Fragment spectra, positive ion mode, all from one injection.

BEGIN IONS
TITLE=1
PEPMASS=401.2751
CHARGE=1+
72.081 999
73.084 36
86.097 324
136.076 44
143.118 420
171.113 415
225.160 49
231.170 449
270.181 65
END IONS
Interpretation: Likely formula C19H36N4O5 ([M+H]+, ion C19H37N4O5+). Estimated probability 0.99. RT 2.8 min.
Structure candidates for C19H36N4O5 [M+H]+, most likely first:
  14% CC(C)CC(NC(=O)C(NC(=O)C(C)NC(=O)C(N)C(C)C)C(C)C)C(=O)O (in silico)
  11% CCC(C)C(NC(=O)C(NC(=O)C(C)NC(=O)C(N)C(C)C)C(C)C)C(=O)O
  75% none of these
Peak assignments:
  m/z 72.081 C4H10N+
  m/z 86.097 C5H12N+
  m/z 136.076 C8H10NO+
  m/z 143.118 C7H15N2O+
  m/z 171.113 C8H15N2O2+
  m/z 225.160 C12H21N2O2+
  m/z 231.170 C11H23N2O3+
  m/z 270.181 C13H24N3O3+

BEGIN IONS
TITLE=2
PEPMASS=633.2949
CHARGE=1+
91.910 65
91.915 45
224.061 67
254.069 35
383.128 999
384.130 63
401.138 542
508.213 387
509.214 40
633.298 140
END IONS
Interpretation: Not annotated. RT 3.9 min.

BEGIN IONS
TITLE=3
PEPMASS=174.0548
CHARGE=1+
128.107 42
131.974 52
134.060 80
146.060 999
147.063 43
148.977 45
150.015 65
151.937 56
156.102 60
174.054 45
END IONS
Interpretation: Likely formula C10H7NO2 ([M+H]+, ion C10H8NO2+). Estimated probability 0.95. RT 2.4 min.
Structure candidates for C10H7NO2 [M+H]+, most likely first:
  47% 2-quinolinecarboxylic acid, O=C(O)c1ccc2ccccc2n1
  53% none of these
Peak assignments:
  m/z 146.060 C9H8NO+ loss of CO
  m/z 174.054 precursor

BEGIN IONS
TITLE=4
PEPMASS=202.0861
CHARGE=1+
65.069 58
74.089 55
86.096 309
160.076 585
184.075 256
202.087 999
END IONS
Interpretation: C12H12NO2+ fits the precursor and fragments; [M+H]+ of C12H11NO2. Structure not assigned. RT 1.9 min.
Peak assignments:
  m/z 160.076 C10H10NO+ loss of C2H2O
  m/z 184.075 C12H10NO+ loss of H2O
  m/z 202.087 precursor

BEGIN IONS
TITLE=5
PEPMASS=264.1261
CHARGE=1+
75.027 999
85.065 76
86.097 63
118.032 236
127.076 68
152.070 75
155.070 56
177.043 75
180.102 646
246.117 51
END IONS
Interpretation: Likely formula C11H21NO4S ([M+H]+, ion C11H22NO4S+). Estimated probability 0.90. RT 2.6 min.
Peak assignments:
  m/z 75.027 C3H7S+
  m/z 85.065 C5H9O+
  m/z 86.097 C5H12N+
  m/z 118.032 C4H8NOS+
  m/z 127.076 C7H11O2+
  m/z 152.070 C8H10NO2+
  m/z 155.070 C8H11O3+
  m/z 180.102 C10H14NO2+ loss of CH8O2S
  m/z 246.117 C11H20NO3S+ loss of H2O

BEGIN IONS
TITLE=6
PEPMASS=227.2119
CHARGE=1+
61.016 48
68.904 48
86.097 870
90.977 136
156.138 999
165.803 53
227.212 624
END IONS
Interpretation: Composition C13H27N2O+; not identified further. Estimated probability 0.99. RT 2.4 min.
Peak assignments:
  m/z 86.097 C5H12N+
  m/z 156.138 C9H18NO+ loss of C4H9N
  m/z 227.212 precursor

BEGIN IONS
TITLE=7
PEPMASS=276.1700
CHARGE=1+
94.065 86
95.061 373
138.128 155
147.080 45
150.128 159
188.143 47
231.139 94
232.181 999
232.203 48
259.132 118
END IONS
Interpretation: Composition C15H22N3O2+; not identified further. Estimated probability 0.95. RT 3.4 min.
Structure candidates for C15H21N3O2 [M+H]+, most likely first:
  12% CCCCCc1cccn1C(Cc1cnc[nH]1)C(=O)O (in silico)
  88% none of these
Peak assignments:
  m/z 94.065 C6H8N+
  m/z 95.061 C5H7N2+
  m/z 138.128 C9H16N+
  m/z 147.080 C10H11O+
  m/z 150.128 C10H16N+
  m/z 188.143 C13H18N+ loss of C2H4N2O2
  m/z 232.181 C14H22N3+ loss of CO2

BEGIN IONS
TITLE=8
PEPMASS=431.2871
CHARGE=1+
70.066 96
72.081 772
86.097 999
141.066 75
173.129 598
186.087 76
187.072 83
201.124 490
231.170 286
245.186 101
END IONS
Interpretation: Likely formula C20H38N4O6 ([M+H]+, ion C20H39N4O6+). Estimated probability 0.97. RT 2.8 min.
Peak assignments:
  m/z 70.066 C4H8N+
  m/z 72.081 C4H10N+
  m/z 86.097 C5H12N+
  m/z 141.066 C6H9N2O2+
  m/z 173.129 C8H17N2O2+
  m/z 186.087 C7H12N3O3+
  m/z 187.072 C7H11N2O4+
  m/z 201.124 C9H17N2O3+
  m/z 231.170 C11H23N2O3+
  m/z 245.186 C12H25N2O3+

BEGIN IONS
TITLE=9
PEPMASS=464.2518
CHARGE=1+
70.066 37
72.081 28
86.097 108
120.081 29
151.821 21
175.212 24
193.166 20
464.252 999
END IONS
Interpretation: Likely formula C25H35N3O4 ([M+Na]+, ion C25H35N3NaO4+). Another ion of the same compound would help confirm this. Estimated probability 0.91. RT 2.8 min.
Peak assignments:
  m/z 70.066 C4H8N+
  m/z 72.081 C4H10N+
  m/z 86.097 C5H12N+
  m/z 120.081 C8H10N+
  m/z 464.252 precursor

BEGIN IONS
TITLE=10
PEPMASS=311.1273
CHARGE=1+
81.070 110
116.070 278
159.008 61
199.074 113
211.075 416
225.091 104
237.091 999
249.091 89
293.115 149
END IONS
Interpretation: Composition C19H19O4+; not identified further. Estimated probability 1.00. RT 3.2 min.
Structure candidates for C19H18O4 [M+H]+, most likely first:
  15% O=C1CCc2ccc(O)c(c2)-c2cc(ccc2O)CCC2OC12
  9% O=C1Cc2ccc(O)c(c2)-c2cc(ccc2O)CCCC2OC12
  8% O=C1C=CCCc2ccc(O)c(c2)-c2cc(ccc2O)CC1O
  5% O=C1C=CC(O)Cc2ccc(O)c(c2)-c2cc(ccc2O)CC1
  63% none of these
Peak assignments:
  m/z 81.070 C6H9+
  m/z 211.075 C14H11O2+
  m/z 225.091 C15H13O2+ loss of C4H6O2
  m/z 237.091 C16H13O2+ loss of C3H6O2
  m/z 249.091 C17H13O2+ loss of C2H6O2

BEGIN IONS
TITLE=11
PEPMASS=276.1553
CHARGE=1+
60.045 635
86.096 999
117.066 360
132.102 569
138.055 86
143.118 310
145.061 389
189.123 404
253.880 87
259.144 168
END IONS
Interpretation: Likely formula C11H21N3O5 ([M+H]+, ion C11H22N3O5+). Estimated probability 1.00. RT 0.7 min.
Structure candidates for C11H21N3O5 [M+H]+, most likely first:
  18% Ser-Gly-Leu, CC(C)CC(NC(=O)CNC(=O)C(N)CO)C(=O)O
  5% Ser-Gly-Ile, CCC(C)C(NC(=O)CNC(=O)C(N)CO)C(=O)O
  77% none of these
Peak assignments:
  m/z 60.045 C2H6NO+
  m/z 86.096 C5H12N+
  m/z 117.066 C4H9N2O2+
  m/z 132.102 C6H14NO2+
  m/z 138.055 C7H8NO2+
  m/z 143.118 C7H15N2O+
  m/z 145.061 C5H9N2O3+
  m/z 189.123 C8H17N2O3+ loss of C3H5NO2

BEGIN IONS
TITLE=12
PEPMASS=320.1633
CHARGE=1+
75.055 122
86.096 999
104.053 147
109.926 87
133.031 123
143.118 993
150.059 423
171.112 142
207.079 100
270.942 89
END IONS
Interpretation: Likely formula C13H25N3O4S ([M+H]+, ion C13H26N3O4S+). Estimated probability 0.95. RT 2.0 min.
Structure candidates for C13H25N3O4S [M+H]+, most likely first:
  17% Gly-Ile-Met, CCC(C)C(NC(=O)CN)C(=O)NC(CCSC)C(=O)O
  83% none of these
Peak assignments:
  m/z 75.055 C2H7N2O+
  m/z 86.096 C5H12N+
  m/z 104.053 C4H10NS+
  m/z 133.031 C5H9O2S+
  m/z 143.118 C7H15N2O+
  m/z 150.059 C5H12NO2S+
  m/z 171.112 C8H15N2O2+
  m/z 207.079 C7H15N2O3S+

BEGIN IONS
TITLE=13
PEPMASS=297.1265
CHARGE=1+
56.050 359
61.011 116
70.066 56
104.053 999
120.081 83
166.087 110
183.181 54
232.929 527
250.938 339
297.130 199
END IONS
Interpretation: [M+H]+ of C14H20N2O3S: H-Met-Phe-OH, CSCCC(N)C(=O)NC(Cc1ccccc1)C(=O)O, or an isomer much like it. Class: Carboxylic acids and derivatives. Estimated probability 0.98. RT 2.5 min.
Structure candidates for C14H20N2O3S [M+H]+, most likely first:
  48% H-Met-Phe-OH, CSCCC(N)C(=O)NC(Cc1ccccc1)C(=O)O
  52% none of these
Peak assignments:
  m/z 56.050 C3H6N+
  m/z 61.011 C2H5S+
  m/z 70.066 C4H8N+
  m/z 104.053 C4H10NS+
  m/z 120.081 C8H10N+
  m/z 166.087 C9H12NO2+
  m/z 297.130 precursor

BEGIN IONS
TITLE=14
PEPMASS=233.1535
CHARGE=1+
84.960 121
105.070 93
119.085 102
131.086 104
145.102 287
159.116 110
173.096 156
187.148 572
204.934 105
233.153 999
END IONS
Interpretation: Composition C15H21O2+; not identified further. Estimated probability 1.00. RT 3.3 min.
Peak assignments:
  m/z 105.070 C8H9+
  m/z 119.085 C9H11+
  m/z 131.086 C10H11+
  m/z 145.102 C11H13+ loss of C4H8O2
  m/z 173.096 C12H13O+ loss of C3H8O
  m/z 187.148 C14H19+ loss of CH2O2
  m/z 233.153 precursor

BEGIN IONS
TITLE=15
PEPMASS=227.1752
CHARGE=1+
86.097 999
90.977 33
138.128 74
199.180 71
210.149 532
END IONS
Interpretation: Likely formula C12H22N2O2 ([M+H]+, ion C12H23N2O2+). Estimated probability 0.77. RT 3.0 min.
Structure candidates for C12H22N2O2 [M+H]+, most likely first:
  11% Cyclo(L-leucyl-leucyl), CC(C)CC1NC(=O)C(CC(C)C)NC1=O
  89% none of these
Peak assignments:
  m/z 86.097 C5H12N+
  m/z 138.128 C9H16N+ loss of C3H7NO2
  m/z 199.180 C11H23N2O+ loss of CO
  m/z 210.149 C12H20NO2+ loss of NH3

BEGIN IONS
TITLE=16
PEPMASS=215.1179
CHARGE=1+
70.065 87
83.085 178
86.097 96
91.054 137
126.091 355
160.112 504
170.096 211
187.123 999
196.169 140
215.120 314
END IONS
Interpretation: Composition C13H15N2O+; not identified further. Estimated probability 0.97. RT 2.8 min.
Peak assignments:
  m/z 70.065 C4H8N+
  m/z 83.085 C6H11+
  m/z 91.054 C7H7+
  m/z 126.091 C7H12NO+ loss of C6H3N
  m/z 160.112 C11H14N+ loss of C2HNO
  m/z 170.096 C12H12N+ loss of CH3NO
  m/z 187.123 C12H15N2+ loss of CO
  m/z 215.120 precursor

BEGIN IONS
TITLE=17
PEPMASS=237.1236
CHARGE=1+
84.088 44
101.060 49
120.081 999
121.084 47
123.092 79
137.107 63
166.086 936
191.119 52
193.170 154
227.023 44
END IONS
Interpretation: Likely formula C12H16N2O3 ([M+H]+, ion C12H17N2O3+). Estimated probability 0.97. RT 1.6 min.
Structure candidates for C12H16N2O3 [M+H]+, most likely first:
  20% Ala-phe, CC(N)C(=O)NC(Cc1ccccc1)C(=O)O
  80% none of these
Peak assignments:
  m/z 101.060 C5H9O2+
  m/z 120.081 C8H10N+
  m/z 123.092 C7H11N2+
  m/z 137.107 C8H13N2+
  m/z 166.086 C9H12NO2+ loss of C3H5NO

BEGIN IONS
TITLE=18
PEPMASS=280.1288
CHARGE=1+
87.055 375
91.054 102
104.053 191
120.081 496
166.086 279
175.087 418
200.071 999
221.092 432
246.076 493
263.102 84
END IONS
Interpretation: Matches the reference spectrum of asparaginyl-phenylalanine. Formula C13H17N3O4, ion [M+H]+, structure NC(=O)CC(N)C(=O)NC(Cc1ccccc1)C(=O)O. RT 0.8 min.
Peak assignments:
  m/z 87.055 C3H7N2O+
  m/z 91.054 C7H7+ benzyl/tropylium
  m/z 120.081 C8H10N+ phenylalanine immonium
  m/z 166.086 C9H12NO2+ (piece *NC(Cc1ccccc1)C(=O)O)
  m/z 175.087 C10H11N2O+
  m/z 200.071 C12H10NO2+ loss of CH8N2O2
  m/z 221.092 C11H13N2O3+ (piece *C(N)C(=O)NC(Cc1ccccc1)C(=O)O)
  m/z 263.102 C13H15N2O4+ loss of NH3

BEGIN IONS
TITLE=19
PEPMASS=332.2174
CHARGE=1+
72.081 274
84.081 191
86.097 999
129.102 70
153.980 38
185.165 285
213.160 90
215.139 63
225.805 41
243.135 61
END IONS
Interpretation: Likely formula C15H29N3O5 ([M+H]+, ion C15H30N3O5+). Estimated probability 0.96. RT 0.6 min.
Structure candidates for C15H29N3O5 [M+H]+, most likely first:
  9% Leu-Val-Thr, CC(C)CC(N)C(=O)NC(C(=O)NC(C(=O)O)C(C)O)C(C)C
  3% Ile-Val-Thr, CCC(C)C(N)C(=O)NC(C(=O)NC(C(=O)O)C(C)O)C(C)C
  88% none of these
Peak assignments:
  m/z 72.081 C4H10N+
  m/z 84.081 C5H10N+
  m/z 86.097 C5H12N+
  m/z 129.102 C6H13N2O+
  m/z 185.165 C10H21N2O+
  m/z 213.160 C11H21N2O2+
  m/z 215.139 C10H19N2O3+
  m/z 243.135 C11H19N2O4+ loss of C4H11NO

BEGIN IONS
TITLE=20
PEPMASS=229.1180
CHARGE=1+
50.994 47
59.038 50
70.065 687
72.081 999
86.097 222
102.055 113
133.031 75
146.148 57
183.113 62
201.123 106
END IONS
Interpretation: Ion formula probably C10H17N2O4+. Class: Carboxylic acids and derivatives. Estimated probability 0.85. RT 2.4 min.
Peak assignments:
  m/z 70.065 C4H8N+
  m/z 72.081 C4H10N+
  m/z 86.097 C5H12N+
  m/z 102.055 C4H8NO2+
  m/z 183.113 C9H15N2O2+ loss of CH2O2
  m/z 201.123 C9H17N2O3+ loss of CO

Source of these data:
Sample origin: Rattus norvegicus
Instrument: Q Exactive
Preparation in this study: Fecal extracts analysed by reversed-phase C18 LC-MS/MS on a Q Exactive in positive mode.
Material: feces
Treatment: prebiotic diet
Setting: chronic disruption of rhythms
Project: ONR Primary - Rat - fecal
